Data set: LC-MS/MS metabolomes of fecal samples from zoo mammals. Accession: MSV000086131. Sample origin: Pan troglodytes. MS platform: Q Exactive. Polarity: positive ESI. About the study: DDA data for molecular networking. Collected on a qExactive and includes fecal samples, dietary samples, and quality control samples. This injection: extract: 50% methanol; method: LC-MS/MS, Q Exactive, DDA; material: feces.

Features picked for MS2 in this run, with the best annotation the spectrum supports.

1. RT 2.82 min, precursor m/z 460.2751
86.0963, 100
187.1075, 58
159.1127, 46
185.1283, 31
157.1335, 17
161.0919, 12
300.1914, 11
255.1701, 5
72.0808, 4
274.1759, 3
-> Likely formula C20H37N5O7 ([M+H]+, ion C20H38N5O7+). Likely class: Carboxylic acids and derivatives. (p = 0.96).
Peaks:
300.1914 C14H26N3O4+
255.1701 C13H23N2O3+
187.1075 C8H15N2O3+
185.1283 C9H17N2O2+
161.0919 C6H13N2O3+
159.1127 C7H15N2O2+
157.1335 C8H17N2O+
86.0963 C5H12N+
Chance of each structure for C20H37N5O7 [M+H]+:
CCC(C)C(NC(=O)C(NC(=O)C(N)CO)C(C)C)C(=O)NC(C)C(=O)NC(C)C(=O)O (in silico) 0.11
something else 0.89

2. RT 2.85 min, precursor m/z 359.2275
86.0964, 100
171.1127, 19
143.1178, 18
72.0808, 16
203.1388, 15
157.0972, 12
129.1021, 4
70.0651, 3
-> Likely formula C16H30N4O5 ([M+H]+, ion C16H31N4O5+). Likely class: Polypeptides. (p = 0.99).
Peaks:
203.1388 C9H19N2O3+
171.1127 C8H15N2O2+
157.0972 C7H13N2O2+
143.1178 C7H15N2O+
86.0964 C5H12N+
72.0808 C4H10N+

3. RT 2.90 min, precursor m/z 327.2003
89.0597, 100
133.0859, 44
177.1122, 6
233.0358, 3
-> C14H30O8, seen as [M+H]+; assigned to heptaethylene glycol, OCCOCCOCCOCCOCCOCCOCCO. Likely class: Organooxygen compounds. (p = 0.97).
Peaks:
177.1122 C8H17O4+ (*CCOCCOCCOCCO)
133.0859 C6H13O3+ (*CCOCCOCCO)
89.0597 C4H9O2+ (*CCOCCO)
Chance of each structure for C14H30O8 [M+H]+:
heptaethylene glycol, OCCOCCOCCOCCOCCOCCOCCO 0.97
something else 0.03

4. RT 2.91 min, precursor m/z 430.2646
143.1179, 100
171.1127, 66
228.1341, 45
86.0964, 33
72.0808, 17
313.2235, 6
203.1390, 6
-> Likely formula C19H35N5O6 ([M+H]+, ion C19H36N5O6+). Likely class: Polypeptides. (p = 0.97).
Peaks:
313.2235 C15H29N4O3+
228.1341 C10H18N3O3+
203.1390 C9H19N2O3+
171.1127 C8H15N2O2+
143.1179 C7H15N2O+
86.0964 C5H12N+
72.0808 C4H10N+

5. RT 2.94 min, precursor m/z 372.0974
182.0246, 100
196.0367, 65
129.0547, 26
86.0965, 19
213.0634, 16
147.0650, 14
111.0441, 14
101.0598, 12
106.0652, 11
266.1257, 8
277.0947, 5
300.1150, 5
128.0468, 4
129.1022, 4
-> C16H19N3O4S, [M+Na]+: Ampicillin or an isomer (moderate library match). CC1(C)SC2C(N=C(O)C(N)c3ccccc3)C(=O)N2C1C(=O)O. Belongs to Organoheterocyclic compounds > Lactams.
Peaks:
300.1150 C14H19N3NaOS+ (C2O3 lost)
277.0947 C15H14N2NaO2+ (CH5NO2S lost)
266.1257 C14H17N3NaO+
213.0634 C10H10N2NaO2+
196.0367 C10H7NNaO2+
128.0468 C7H7NNa+
106.0652 C7H8N+

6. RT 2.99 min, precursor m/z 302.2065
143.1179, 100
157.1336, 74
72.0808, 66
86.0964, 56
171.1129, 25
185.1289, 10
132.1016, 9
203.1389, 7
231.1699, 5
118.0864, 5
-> Likely formula C14H27N3O4 ([M+H]+, ion C14H28N3O4+). (p = 0.98).
Peaks:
231.1699 C11H23N2O3+ (C3H5NO lost)
203.1389 C9H19N2O3+ (C5H9NO lost)
185.1289 C9H17N2O2+
171.1129 C8H15N2O2+
157.1336 C8H17N2O+
143.1179 C7H15N2O+
132.1016 C6H14NO2+
118.0864 C5H12NO2+
86.0964 C5H12N+
72.0808 C4H10N+
Chance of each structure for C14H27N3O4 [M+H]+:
Ala-Val-Ile, CCC(C)C(NC(=O)C(NC(=O)C(C)N)C(C)C)C(=O)O 0.18
Ala-Val-Leu, CC(C)CC(NC(=O)C(NC(=O)C(C)N)C(C)C)C(=O)O 0.12
something else 0.70

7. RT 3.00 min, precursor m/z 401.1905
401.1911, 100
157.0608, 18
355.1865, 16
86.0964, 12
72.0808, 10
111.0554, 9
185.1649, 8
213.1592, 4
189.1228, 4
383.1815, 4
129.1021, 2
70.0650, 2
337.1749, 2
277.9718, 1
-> Ion formula probably C18H29N2O8+. (p = 0.73).
Peaks:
401.1911 precursor
383.1815 C18H27N2O7+ (H2O lost)
355.1865 C17H27N2O6+ (CH2O2 lost)
337.1749 C17H25N2O5+ (CH2O2 + H2O lost)
213.1592 C11H21N2O2+
189.1228 C8H17N2O3+
185.1649 C10H21N2O+
157.0608 C6H9N2O3+
129.1021 C6H13N2O+
111.0554 C5H7N2O+
86.0964 C5H12N+
72.0808 C4H10N+
70.0650 C4H8N+

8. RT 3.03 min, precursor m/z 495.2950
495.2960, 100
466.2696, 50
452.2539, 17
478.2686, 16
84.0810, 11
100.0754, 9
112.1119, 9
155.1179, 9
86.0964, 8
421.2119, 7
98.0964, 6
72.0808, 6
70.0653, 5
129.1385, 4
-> Likely formula C28H38N4O4 ([M+H]+, ion C28H39N4O4+). (p = 0.93).
Peaks:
495.2960 precursor
478.2686 C28H36N3O4+ (NH3 lost)
466.2696 C27H36N3O4+ (CH3N lost)
452.2539 C26H34N3O4+ (C2H5N lost)
421.2119 C25H29N2O4+ (C3H10N2 lost)
155.1179 C8H15N2O+
129.1385 C7H17N2+
112.1119 C7H14N+
100.0754 C5H10NO+
98.0964 C6H12N+
86.0964 C5H12N+
84.0810 C5H10N+
72.0808 C4H10N+
70.0653 C4H8N+
Chance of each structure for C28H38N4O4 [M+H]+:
O=C1CC2NCCCNCCCCN(CCCN1)C(=O)CCc1ccc(O)c(c1)Oc1ccc2cc1 (in silico) 0.11
O=C1CC(c2ccc(O)cc2)NCCCNCCCCN(C(=O)C=Cc2ccc(O)cc2)CCCN1 0.04
O=C1CC2NCCCNCCCCN(CCCN1)C(=O)C(Cc1ccc(O)cc1)c1cc2ccc1O (in silico) 0.03
something else 0.82

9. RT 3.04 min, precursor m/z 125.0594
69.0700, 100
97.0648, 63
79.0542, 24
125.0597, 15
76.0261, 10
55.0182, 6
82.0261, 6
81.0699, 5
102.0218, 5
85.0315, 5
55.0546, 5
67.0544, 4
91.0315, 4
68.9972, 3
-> Ion formula C7H9O2+; adduct and structure open. (p = 1.00).
Peaks:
125.0597 precursor
97.0648 C6H9O+ (CO lost)
81.0699 C6H9+ (CO2 lost)
79.0542 C6H7+ (CH2O2 lost)
69.0700 C5H9+ (C2O2 lost)
55.0546 C4H7+ (C3H2O2 lost)
55.0182 C3H3O+ (C4H6O lost)

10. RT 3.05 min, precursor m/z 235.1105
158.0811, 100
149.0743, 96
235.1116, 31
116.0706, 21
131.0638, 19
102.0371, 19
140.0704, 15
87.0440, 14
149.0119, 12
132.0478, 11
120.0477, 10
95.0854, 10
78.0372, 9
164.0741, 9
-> Likely formula C9H18N2O3S ([M+H]+, ion C9H19N2O3S+). (p = 0.92).
Peaks:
235.1116 precursor
164.0741 C6H14NO2S+ (C3H5NO lost)
158.0811 C7H12NO3+ (C2H7NS lost)
149.0743 C5H13N2OS+ (C4H6O2 lost)
140.0704 C7H10NO2+ (C2H9NOS lost)
132.0478 C5H10NOS+
131.0638 C5H11N2S+
120.0477 C4H10NOS+
116.0706 C5H10NO2+
102.0371 C4H8NS+
95.0854 C7H11+
87.0440 C4H7O2+
78.0372 C2H8NS+
Chance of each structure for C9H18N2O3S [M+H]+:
CC(O)CC(=O)NCCC(=O)NCCS (in silico) 0.13
something else 0.87

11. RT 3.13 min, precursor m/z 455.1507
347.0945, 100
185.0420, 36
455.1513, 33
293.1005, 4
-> Likely formula C19H28O11 ([M+Na]+, ion C19H28NaO11+). (p = 0.98).
Peaks:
455.1513 precursor
347.0945 C12H20NaO10+
185.0420 C6H10NaO5+
Chance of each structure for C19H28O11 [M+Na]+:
Cc1ccc(OC2OC(CO)C(O)C(O)C2OC2OC(CO)C(O)C(O)C2O)cc1 (in silico) 0.11
OCC1OC(OC2C(CO)OC(OCc3ccccc3)C(O)C2O)C(O)C(O)C1O 0.05
something else 0.84

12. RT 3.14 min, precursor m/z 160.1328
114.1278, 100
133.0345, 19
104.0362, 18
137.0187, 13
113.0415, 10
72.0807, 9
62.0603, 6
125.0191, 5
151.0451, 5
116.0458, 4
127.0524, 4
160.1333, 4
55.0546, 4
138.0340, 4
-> Ion formula C8H18NO2+; adduct and structure open. Likely class: Carboxylic acids and derivatives. (p = 1.00).
Peaks:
160.1333 precursor
114.1278 C7H16N+ (CH2O2 lost)
72.0807 C4H10N+ (C4H8O2 lost)
62.0603 C2H8NO+ (C6H10O lost)

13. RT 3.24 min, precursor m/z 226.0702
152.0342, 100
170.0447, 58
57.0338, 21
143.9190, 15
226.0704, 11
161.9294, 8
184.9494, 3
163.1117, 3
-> Likely formula C10H11NO5 ([M+H]+, ion C10H12NO5+). (p = 0.91).
Peaks:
226.0704 precursor
170.0447 C7H8NO4+ (C3H4O lost)
152.0342 C7H6NO3+ (C3H6O2 lost)
57.0338 C3H5O+
Chance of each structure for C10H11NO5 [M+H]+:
2,4-dihydroxy-3-(propanoylamino)benzoic acid, CCC(=O)Nc1c(O)ccc(C(=O)O)c1O 0.19
something else 0.81

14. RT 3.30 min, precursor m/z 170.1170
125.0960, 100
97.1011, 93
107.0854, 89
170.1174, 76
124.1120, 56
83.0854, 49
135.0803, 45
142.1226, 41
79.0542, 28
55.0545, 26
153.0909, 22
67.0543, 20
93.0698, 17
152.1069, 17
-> Ion formula C9H16NO2+; adduct and structure open. (p = 1.00).
Peaks:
170.1174 precursor
153.0909 C9H13O2+ (NH3 lost)
152.1069 C9H14NO+ (H2O lost)
142.1226 C8H16NO+ (CO lost)
135.0803 C9H11O+ (H2O + NH3 lost)
125.0960 C8H13O+ (CH3NO lost)
124.1120 C8H14N+ (CH2O2 lost)
107.0854 C8H11+ (CH5NO2 lost)
97.1011 C7H13+ (C2H3NO2 lost)
93.0698 C7H9+ (C2H7NO2 lost)
83.0854 C6H11+ (C3H5NO2 lost)
79.0542 C6H7+ (C3H9NO2 lost)
67.0543 C5H7+
55.0545 C4H7+

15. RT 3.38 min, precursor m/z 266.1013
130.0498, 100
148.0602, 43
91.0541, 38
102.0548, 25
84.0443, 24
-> C13H15NO5, seen as [M+H]+. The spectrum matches N-Phenylacetylglutamic acid, O=C(O)C(CCC(=O)O)NC(=O)Cc1ccccc1 (MSI level 2). No standard was run, so an isomer is possible. Belongs to Organic acids and derivatives > Carboxylic acids and derivatives.
Peaks:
148.0602 C5H10NO4+ (*NC(CCC(=O)O)C(=O)O)
130.0498 C5H8NO3+
102.0548 C4H8NO2+
91.0541 C7H7+ benzyl/tropylium
84.0443 C4H6NO+

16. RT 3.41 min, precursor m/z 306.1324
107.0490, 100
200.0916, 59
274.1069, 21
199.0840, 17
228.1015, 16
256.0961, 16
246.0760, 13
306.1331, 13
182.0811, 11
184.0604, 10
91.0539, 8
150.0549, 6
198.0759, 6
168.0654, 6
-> Likely formula C16H19NO5 ([M+H]+, ion C16H20NO5+). (p = 0.82).
Peaks:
306.1331 precursor
274.1069 C15H16NO4+ (CH4O lost)
256.0961 C15H14NO3+ (CH6O2 lost)
246.0760 C13H12NO4+ (C3H8O lost)
228.1015 C14H14NO2+ (C2H6O3 lost)
200.0916 C9H14NO4+
199.0840 C9H13NO4+•
198.0759 C9H12NO4+
184.0604 C8H10NO4+
182.0811 C9H12NO3+
168.0654 C8H10NO3+
150.0549 C8H8NO2+
107.0490 C7H7O+
91.0539 C7H7+

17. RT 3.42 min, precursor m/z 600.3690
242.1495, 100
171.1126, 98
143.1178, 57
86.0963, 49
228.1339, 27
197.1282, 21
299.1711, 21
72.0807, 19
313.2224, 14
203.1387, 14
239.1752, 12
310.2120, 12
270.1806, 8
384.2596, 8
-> Likely formula C27H49N7O8 ([M+H]+, ion C27H50N7O8+). (p = 0.92).
Peaks:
313.2224 C15H29N4O3+
310.2120 C16H28N3O3+
299.1711 C13H23N4O4+
270.1806 C13H24N3O3+
242.1495 C11H20N3O3+
239.1752 C13H23N2O2+
228.1339 C10H18N3O3+
203.1387 C9H19N2O3+
197.1282 C10H17N2O2+
171.1126 C8H15N2O2+
143.1178 C7H15N2O+
86.0963 C5H12N+
72.0807 C4H10N+

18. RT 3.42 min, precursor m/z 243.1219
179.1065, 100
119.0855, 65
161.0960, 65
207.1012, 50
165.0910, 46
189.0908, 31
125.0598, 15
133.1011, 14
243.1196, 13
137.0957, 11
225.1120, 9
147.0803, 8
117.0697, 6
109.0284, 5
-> Likely formula C12H18O5 ([M+H]+, ion C12H19O5+). (p = 0.88).
Peaks:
225.1120 C12H17O4+ (H2O lost)
207.1012 C12H15O3+ (2 H2O lost)
189.0908 C12H13O2+ (3 H2O lost)
179.1065 C11H15O2+ (CH2O2 + H2O lost)
165.0910 C10H13O2+ (C2H6O3 lost)
161.0960 C11H13O+ (CH6O4 lost)
147.0803 C10H11O+ (C2H8O4 lost)
137.0957 C9H13O+
133.1011 C10H13+
125.0598 C7H9O2+
119.0855 C9H11+
117.0697 C9H9+
109.0284 C6H5O2+

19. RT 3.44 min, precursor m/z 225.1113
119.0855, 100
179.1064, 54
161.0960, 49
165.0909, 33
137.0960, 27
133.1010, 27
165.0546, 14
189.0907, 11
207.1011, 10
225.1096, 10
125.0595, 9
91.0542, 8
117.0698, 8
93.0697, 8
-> Likely formula C12H16O4 ([M+H]+, ion C12H17O4+). (p = 0.71).
Peaks:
225.1096 precursor
207.1011 C12H15O3+ (H2O lost)
189.0907 C12H13O2+ (2 H2O lost)
179.1064 C11H15O2+ (CH2O2 lost)
165.0909 C10H13O2+ (C2H4O2 lost)
165.0546 C9H9O3+ (C3H8O lost)
161.0960 C11H13O+ (CH2O2 + H2O lost)
137.0960 C9H13O+ (C3H4O3 lost)
133.1010 C10H13+ (C2H4O4 lost)
125.0595 C7H9O2+
119.0855 C9H11+
117.0698 C9H9+
93.0697 C7H9+
91.0542 C7H7+

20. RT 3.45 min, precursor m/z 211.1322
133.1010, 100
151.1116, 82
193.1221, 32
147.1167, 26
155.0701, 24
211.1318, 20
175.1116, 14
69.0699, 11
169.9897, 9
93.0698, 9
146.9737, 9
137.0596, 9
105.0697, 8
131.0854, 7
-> [M+H]+ of Jasmonic acid (C12H18O3); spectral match. CCC=CCC1C(=O)CCC1CC(=O)O. Compound class: Fatty Acyls.
Peaks:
211.1318 precursor
193.1221 C12H17O2+ (H2O lost)
175.1116 C12H15O+ (2 H2O lost)
155.0701 C8H11O3+ (*CC1C(=O)CCC1CC(=O)O)
151.1116 C10H15O+ (*C1CCC(=O)C1CC=CCC)
147.1167 C11H15+ (CH2O2 + H2O lost)
137.0596 C8H9O2+ (C4H10O lost)
133.1010 C10H13+ (C2H6O3 lost)
131.0854 C10H11+ (C2H8O3 lost)
105.0697 C8H9+
93.0698 C7H9+
69.0699 C5H9+ (*CC=CCC)

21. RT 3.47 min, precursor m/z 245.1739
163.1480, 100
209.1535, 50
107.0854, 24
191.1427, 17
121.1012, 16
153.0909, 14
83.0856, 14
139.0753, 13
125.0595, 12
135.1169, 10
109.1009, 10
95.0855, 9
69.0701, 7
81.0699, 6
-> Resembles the [M+H]+ spectrum of 3-hydroxylauric acid (CCCCCCCCCC(O)CC(=O)O, m/z 217.1798); the precursor differs by +CO. 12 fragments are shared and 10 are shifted. Ion C13H25O4+, neutral C13H24O4. The scaffold is a hypothesis.
Peaks:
209.1535 C13H21O2+ (2 H2O lost)
191.1427 C13H19O+ (3 H2O lost)
163.1480 C12H19+ (CH6O4 lost)
135.1169 C10H15+
125.0595 C7H9O2+
121.1012 C9H13+
109.1009 C8H13+
107.0854 C8H11+
95.0855 C7H11+
83.0856 C6H11+
81.0699 C6H9+

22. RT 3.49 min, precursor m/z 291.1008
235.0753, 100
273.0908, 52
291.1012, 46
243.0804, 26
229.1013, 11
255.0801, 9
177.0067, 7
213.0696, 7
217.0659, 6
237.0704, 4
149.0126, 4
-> Formula only (level 4): ion C19H15O3+; adduct uncertain.
Peaks:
291.1012 precursor
273.0908 C19H13O2+ (H2O lost)
255.0801 C19H11O+ (2 H2O lost)
243.0804 C18H11O+ (CH4O2 lost)
235.0753 C16H11O2+ (C3H4O lost)
229.1013 C18H13+ (CH2O3 lost)
213.0696 C17H9+ (C2H6O3 lost)

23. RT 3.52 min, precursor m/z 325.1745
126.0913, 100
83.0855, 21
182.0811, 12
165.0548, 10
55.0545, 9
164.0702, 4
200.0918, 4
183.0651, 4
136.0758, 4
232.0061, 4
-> Ion formula probably C16H25N2O5+. (p = 0.58).
Peaks:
200.0918 C9H14NO4+
183.0651 C9H11O4+
182.0811 C9H12NO3+
165.0548 C9H9O3+
164.0702 C9H10NO2+
126.0913 C7H12NO+
83.0855 C6H11+
55.0545 C4H7+

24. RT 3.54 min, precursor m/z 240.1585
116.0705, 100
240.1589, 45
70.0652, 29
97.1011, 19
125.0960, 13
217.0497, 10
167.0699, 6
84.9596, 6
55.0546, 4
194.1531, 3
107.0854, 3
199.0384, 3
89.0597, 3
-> Level 3: related to the [M+H-H2O]+ ion of 3-hydroxylauroyl proline, CCCCCCCCCC(O)CC(=O)N1CCCC1C(=O)O, with -C4H8 (-56.0626 Da). (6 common, 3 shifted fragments) Ion formula C13H22NO3+. The link is tentative.
Peaks:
240.1589 precursor
194.1531 C12H20NO+ (CH2O2 lost)
125.0960 C8H13O+
116.0705 C5H10NO2+
107.0854 C8H11+
97.1011 C7H13+
70.0652 C4H8N+
55.0546 C4H7+

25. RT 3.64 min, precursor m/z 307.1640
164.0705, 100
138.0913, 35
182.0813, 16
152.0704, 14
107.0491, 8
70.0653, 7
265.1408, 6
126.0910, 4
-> Ion formula C16H23N2O4+; adduct and structure open. (p = 0.99).
Peaks:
182.0813 C9H12NO3+
164.0705 C9H10NO2+
152.0704 C8H10NO2+
138.0913 C8H12NO+
126.0910 C7H12NO+
107.0491 C7H7O+
70.0653 C4H8N+

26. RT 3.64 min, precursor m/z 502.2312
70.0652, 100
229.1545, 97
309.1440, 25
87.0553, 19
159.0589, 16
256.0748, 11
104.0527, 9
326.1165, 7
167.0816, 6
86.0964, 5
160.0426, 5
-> Likely formula C21H35N5O7S ([M+H]+, ion C21H36N5O7S+). Likely class: Polypeptides. (p = 0.91).
Peaks:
326.1165 C14H20N3O4S+
309.1440 C15H21N2O5+
229.1545 C11H21N2O3+
167.0816 C8H11N2O2+
160.0426 C6H10NO2S+
159.0589 C6H11N2OS+
104.0527 C4H10NS+
87.0553 C3H7N2O+
86.0964 C5H12N+
70.0652 C4H8N+

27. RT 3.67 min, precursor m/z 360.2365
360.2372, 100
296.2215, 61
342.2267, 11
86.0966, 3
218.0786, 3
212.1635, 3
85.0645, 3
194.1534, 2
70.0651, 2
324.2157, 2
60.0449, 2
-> Likely formula C18H33NO6 ([M+H]+, ion C18H34NO6+). (p = 0.75).
Peaks:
360.2372 precursor
342.2267 C18H32NO5+ (H2O lost)
296.2215 C17H30NO3+ (CH2O2 + H2O lost)
212.1635 C12H22NO2+
194.1534 C12H20NO+
86.0966 C5H12N+
85.0645 C5H9O+
Chance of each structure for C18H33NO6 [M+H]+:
6-[bis(5-carboxypentyl)amino]hexanoic acid, O=C(O)CCCCCN(CCCCCC(=O)O)CCCCCC(=O)O 0.13
O=C(CCCCO)CCCCCCCCC1NC(C(=O)O)C(O)C1O (in silico) 0.07
something else 0.80

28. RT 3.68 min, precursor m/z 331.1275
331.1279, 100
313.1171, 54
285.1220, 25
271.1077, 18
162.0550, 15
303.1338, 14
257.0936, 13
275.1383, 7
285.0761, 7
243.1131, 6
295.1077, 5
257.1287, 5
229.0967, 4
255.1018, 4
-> Ion formula C17H19N2O5+; adduct and structure open. (p = 0.99).
Peaks:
331.1279 precursor
313.1171 C17H17N2O4+ (H2O lost)
303.1338 C16H19N2O4+ (CO lost)
295.1077 C17H15N2O3+ (2 H2O lost)
285.0761 C16H13O5+ (CH6N2 lost)
275.1383 C15H19N2O3+ (C2O2 lost)
271.1077 C15H15N2O3+ (C2H4O2 lost)
257.1287 C15H17N2O2+ (C2H2O3 lost)
255.1018 C16H15O3+ (CH4N2O2 lost)
243.1131 C14H15N2O2+ (C3H4O3 lost)
229.0967 C13H13N2O2+
162.0550 C9H8NO2+

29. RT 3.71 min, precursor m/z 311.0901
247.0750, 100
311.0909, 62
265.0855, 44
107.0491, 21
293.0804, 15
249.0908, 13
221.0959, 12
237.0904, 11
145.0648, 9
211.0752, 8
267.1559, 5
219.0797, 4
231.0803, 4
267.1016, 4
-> Ion formula C18H15O5+; adduct and structure open. (p = 1.00).
Peaks:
311.0909 precursor
293.0804 C18H13O4+ (H2O lost)
267.1016 C17H15O3+ (CO2 lost)
265.0855 C17H13O3+ (CH2O2 lost)
249.0908 C17H13O2+ (CH2O3 lost)
247.0750 C17H11O2+ (CH2O2 + H2O lost)
237.0904 C16H13O2+ (C2H2O3 lost)
231.0803 C17H11O+ (CH4O4 lost)
221.0959 C16H13O+ (C2H2O4 lost)
219.0797 C16H11O+ (C2H4O4 lost)
211.0752 C14H11O2+
145.0648 C10H9O+
107.0491 C7H7O+

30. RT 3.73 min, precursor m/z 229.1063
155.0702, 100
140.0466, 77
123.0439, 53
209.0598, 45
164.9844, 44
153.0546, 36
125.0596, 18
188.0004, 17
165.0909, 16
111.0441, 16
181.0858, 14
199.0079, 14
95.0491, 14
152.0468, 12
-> Likely formula C11H16O5 ([M+H]+, ion C11H17O5+). (p = 0.99).
Peaks:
181.0858 C10H13O3+ (CH4O2 lost)
165.0909 C10H13O2+ (CH2O2 + H2O lost)
155.0702 C8H11O3+ (C3H6O2 lost)
153.0546 C8H9O3+ (C3H8O2 lost)
152.0468 C8H8O3+•
140.0466 C7H8O3+•
125.0596 C7H9O2+
123.0439 C7H7O2+
111.0441 C6H7O2+
95.0491 C6H7O+
Chance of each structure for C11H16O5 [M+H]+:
3-(2,6-dimethoxyphenoxy)propane-1,2-diol, COc1cccc(OC)c1OCC(O)CO 0.48
3-(2,3-dimethoxyphenoxy)propane-1,2-diol, COc1cccc(OCC(O)CO)c1OC 0.05
something else 0.47
